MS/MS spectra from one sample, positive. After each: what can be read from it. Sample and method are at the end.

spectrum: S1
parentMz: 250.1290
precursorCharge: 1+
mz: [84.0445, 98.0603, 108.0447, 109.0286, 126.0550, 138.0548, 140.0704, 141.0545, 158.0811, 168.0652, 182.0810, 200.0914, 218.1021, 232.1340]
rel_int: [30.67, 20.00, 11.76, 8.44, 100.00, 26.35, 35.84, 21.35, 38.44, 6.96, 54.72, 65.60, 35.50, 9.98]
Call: C10H20NO6+; most likely C10H19NO6 as [M+H]+. No structure assigned. Likely class: Organooxygen compounds. Estimated probability 1.00. Elutes at 1.9 min.
Peaks:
  218.1021 C9H16NO5+ (CH4O lost)
  200.0914 C9H14NO4+ (CH6O2 lost)
  182.0810 C9H12NO3+ (CH8O3 lost)
  168.0652 C8H10NO3+ (C2H10O3 lost)
  158.0811 C7H12NO3+ (C3H8O3 lost)
  141.0545 C7H9O3+
  140.0704 C7H10NO2+
  138.0548 C7H8NO2+
  126.0550 C6H8NO2+
  109.0286 C6H5O2+
  108.0447 C6H6NO+
  98.0603 C5H8NO+
  84.0445 C4H6NO+

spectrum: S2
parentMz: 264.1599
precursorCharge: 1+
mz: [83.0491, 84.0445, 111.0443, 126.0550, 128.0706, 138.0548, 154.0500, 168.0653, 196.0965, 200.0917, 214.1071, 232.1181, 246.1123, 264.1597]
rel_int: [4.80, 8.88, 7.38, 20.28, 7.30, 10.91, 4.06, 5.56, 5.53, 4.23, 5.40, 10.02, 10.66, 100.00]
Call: Composition C15H22NO3+; not identified further. Estimated probability 0.97. Elutes at 1.9 min.
Peaks:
  264.1597 C15H22NO3+ (precursor)
  196.0965 C10H14NO3+ (C5H8 lost)
  168.0653 C8H10NO3+ (C7H12 lost)
  154.0500 C7H8NO3+
  138.0548 C7H8NO2+
  128.0706 C6H10NO2+
  126.0550 C6H8NO2+
  111.0443 C6H7O2+
  84.0445 C4H6NO+
  83.0491 C5H7O+

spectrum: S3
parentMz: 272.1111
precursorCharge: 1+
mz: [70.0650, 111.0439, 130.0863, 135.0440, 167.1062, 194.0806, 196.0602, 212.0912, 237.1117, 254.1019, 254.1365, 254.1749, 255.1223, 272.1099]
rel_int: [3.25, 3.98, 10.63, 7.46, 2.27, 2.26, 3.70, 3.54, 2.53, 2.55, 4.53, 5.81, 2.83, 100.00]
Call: C10H19NNaO6+; most likely C10H19NO6 as [M+Na]+. No structure assigned. Likely class: Organooxygen compounds. This ion alone may not settle the call. Estimated probability 0.92. Elutes at 1.9 min.
Peaks:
  272.1099 C10H19NNaO6+ (precursor)
  212.0912 C10H14NO4+ (H5NaO2 lost)
  194.0806 C10H12NO3+ (H7NaO3 lost)
  135.0440 C8H7O2+
  130.0863 C6H12NO2+
  111.0439 C6H7O2+
  70.0650 C4H8N+

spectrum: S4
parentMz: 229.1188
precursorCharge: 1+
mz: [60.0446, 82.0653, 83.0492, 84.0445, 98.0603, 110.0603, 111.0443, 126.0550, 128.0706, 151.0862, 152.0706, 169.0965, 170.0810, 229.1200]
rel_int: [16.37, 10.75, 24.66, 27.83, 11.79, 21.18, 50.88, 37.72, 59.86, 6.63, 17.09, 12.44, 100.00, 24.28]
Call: Composition C10H17N2O4+; not identified further. Estimated probability 1.00. Elutes at 1.9 min.
Ranked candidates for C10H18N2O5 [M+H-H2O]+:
  CC(=O)NC1C(O)OC(C)C(O)C1NC(C)=O 0.07
  2,4-diacetamido-2,4,6-trideoxy-altrose, CC(=O)NC1C(C)OC(O)C(NC(C)=O)C1O 0.05
  none of these 0.88
Peaks:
  229.1200 C10H17N2O4+ (precursor)
  170.0810 C8H12NO3+ (C2H5NO lost)
  169.0965 C8H13N2O2+ (C2H4O2 lost)
  152.0706 C8H10NO2+ (C2H7NO2 lost)
  151.0862 C8H11N2O+ (C2H6O3 lost)
  128.0706 C6H10NO2+
  126.0550 C6H8NO2+
  111.0443 C6H7O2+
  110.0603 C6H8NO+
  98.0603 C5H8NO+
  84.0445 C4H6NO+
  83.0492 C5H7O+
  82.0653 C5H8N+
  60.0446 C2H6NO+

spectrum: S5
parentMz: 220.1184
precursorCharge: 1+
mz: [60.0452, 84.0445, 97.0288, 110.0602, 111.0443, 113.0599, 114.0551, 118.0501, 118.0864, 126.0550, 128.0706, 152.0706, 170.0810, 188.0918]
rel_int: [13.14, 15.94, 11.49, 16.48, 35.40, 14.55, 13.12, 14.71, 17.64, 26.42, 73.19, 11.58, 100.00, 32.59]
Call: C9H18NO5+; most likely C9H17NO5 as [M+H]+. No structure assigned. Likely class: Organooxygen compounds. Estimated probability 0.96. Elutes at 1.9 min.
Peaks:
  188.0918 C8H14NO4+ (CH4O lost)
  170.0810 C8H12NO3+ (CH6O2 lost)
  152.0706 C8H10NO2+ (CH8O3 lost)
  128.0706 C6H10NO2+ (C3H8O3 lost)
  126.0550 C6H8NO2+ (C3H10O3 lost)
  118.0864 C5H12NO2+
  118.0501 C4H8NO3+
  114.0551 C5H8NO2+
  113.0599 C6H9O2+
  111.0443 C6H7O2+
  110.0602 C6H8NO+
  97.0288 C5H5O2+
  84.0445 C4H6NO+
  60.0452 C2H6NO+

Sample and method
Listed for the study as a whole: environmental samples, Synechococcus
Instrument: Q Exactive
Sample: method: positive mode, Q Exactive, MS2 DDA; material: marine DOM extract with 15 ug/mL algae extract added
Project: DOM LCMS Interlab Ring Trial - Lab 2
